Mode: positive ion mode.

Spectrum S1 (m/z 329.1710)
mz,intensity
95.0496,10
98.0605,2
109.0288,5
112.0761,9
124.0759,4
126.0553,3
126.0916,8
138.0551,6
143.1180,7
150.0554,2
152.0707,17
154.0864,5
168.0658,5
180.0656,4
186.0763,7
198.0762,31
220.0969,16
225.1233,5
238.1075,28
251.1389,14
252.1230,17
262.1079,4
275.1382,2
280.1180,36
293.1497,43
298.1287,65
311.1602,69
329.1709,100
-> Assigned ions: 311.1602 C15H23N2O5+, 298.1287 C14H20NO6+. The ion is C15H25N2O6+. Elutes at 45 s.

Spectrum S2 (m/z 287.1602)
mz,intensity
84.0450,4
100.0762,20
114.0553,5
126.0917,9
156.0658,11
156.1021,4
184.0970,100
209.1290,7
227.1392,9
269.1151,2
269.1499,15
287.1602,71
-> Fragments: 269.1499 C13H21N2O4+, 184.0970 C9H14NO3+, 100.0762 C5H10NO+. Ion formula probably C13H23N2O5+. Elutes at 46 s.

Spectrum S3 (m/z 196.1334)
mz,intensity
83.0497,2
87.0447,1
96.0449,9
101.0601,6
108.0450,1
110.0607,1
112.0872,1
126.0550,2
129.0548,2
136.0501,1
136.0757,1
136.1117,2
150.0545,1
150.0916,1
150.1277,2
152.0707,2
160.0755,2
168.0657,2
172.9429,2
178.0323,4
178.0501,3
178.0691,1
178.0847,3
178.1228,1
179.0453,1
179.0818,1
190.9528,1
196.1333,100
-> The ion is C11H18NO2+. Elutes at 46 s.

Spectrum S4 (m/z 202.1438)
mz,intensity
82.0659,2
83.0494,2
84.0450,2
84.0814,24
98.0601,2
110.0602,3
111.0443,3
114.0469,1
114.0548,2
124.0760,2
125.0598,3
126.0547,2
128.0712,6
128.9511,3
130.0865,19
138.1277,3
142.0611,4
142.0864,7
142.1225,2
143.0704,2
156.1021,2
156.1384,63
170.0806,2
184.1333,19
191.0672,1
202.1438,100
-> Main product ions: 184.1333 C10H18NO2+, 156.1384 C9H18NO+, 130.0865 C6H12NO2+, 84.0814 C5H10N+. Likely formula C10H19NO3 ([M+H]+, ion C10H20NO3+). Likely class: Carboxylic acids and derivatives. Elutes at 49 s.
Possible structures for C10H19NO3 [M+H]+ (probability): 22% 1-(3-hydroxybutan-2-yl)piperidine-2-carboxylic acid, CC(O)C(C)N1CCCCC1C(=O)O; 78% other

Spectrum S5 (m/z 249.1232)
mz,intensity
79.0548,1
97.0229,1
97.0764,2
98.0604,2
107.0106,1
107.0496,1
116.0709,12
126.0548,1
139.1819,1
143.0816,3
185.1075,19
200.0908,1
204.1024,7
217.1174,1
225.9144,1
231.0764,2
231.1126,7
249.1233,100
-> Assigned ions: 185.1075 C12H13N2+, 116.0709 C5H10NO2+. Likely formula C13H16N2O3 ([M+H]+, ion C13H17N2O3+). Elutes at 51 s.

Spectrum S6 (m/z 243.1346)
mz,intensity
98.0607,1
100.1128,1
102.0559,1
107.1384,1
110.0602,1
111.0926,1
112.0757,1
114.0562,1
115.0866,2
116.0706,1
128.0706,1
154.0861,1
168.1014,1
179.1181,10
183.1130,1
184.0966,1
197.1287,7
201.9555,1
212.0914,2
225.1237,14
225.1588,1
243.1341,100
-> Main product ions: 225.1237 C11H17N2O3+, 179.1181 C10H15N2O+. The ion is C11H19N2O4+. Likely class: Carboxylic acids and derivatives. Elutes at 52 s.

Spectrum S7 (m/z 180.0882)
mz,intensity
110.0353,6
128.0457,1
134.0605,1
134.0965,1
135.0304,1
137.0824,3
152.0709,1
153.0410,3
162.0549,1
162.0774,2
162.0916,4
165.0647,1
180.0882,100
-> Peaks explained: 137.0824 C6H9N4+, 110.0353 C4H4N3O+. Likely formula C7H9N5O ([M+H]+, ion C7H10N5O+). Elutes at 53 s.
Possible structures for C7H9N5O [M+H]+ (probability): 18% CN(C)c1nc2nc[nH]c2c(=O)[nH]1; 82% other

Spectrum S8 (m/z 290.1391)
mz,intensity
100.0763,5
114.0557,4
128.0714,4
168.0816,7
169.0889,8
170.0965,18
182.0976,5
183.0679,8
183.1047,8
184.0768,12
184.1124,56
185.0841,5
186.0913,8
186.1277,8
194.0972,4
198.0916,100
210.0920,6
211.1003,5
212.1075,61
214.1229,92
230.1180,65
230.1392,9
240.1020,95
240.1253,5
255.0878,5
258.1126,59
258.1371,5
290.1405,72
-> Likely formula C16H19NO4 ([M+H]+, ion C16H20NO4+). Elutes at 56 s.
Possible structures for C16H19NO4 [M+H]+ (probability): 15% C=C1CCN2C(=O)C=C3C=CC(OC)CC32C1CC(=O)O; 85% other

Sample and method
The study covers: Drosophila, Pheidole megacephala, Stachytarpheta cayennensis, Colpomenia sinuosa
MS platform: Q Exactive
Sample: latitude and longitude as deposited: 21.64 N, 158.06 W; material: seawater dissolved organic matter; extract: methanol (100%); method: C18 reverse phase, positive mode, Q Exactive
Project: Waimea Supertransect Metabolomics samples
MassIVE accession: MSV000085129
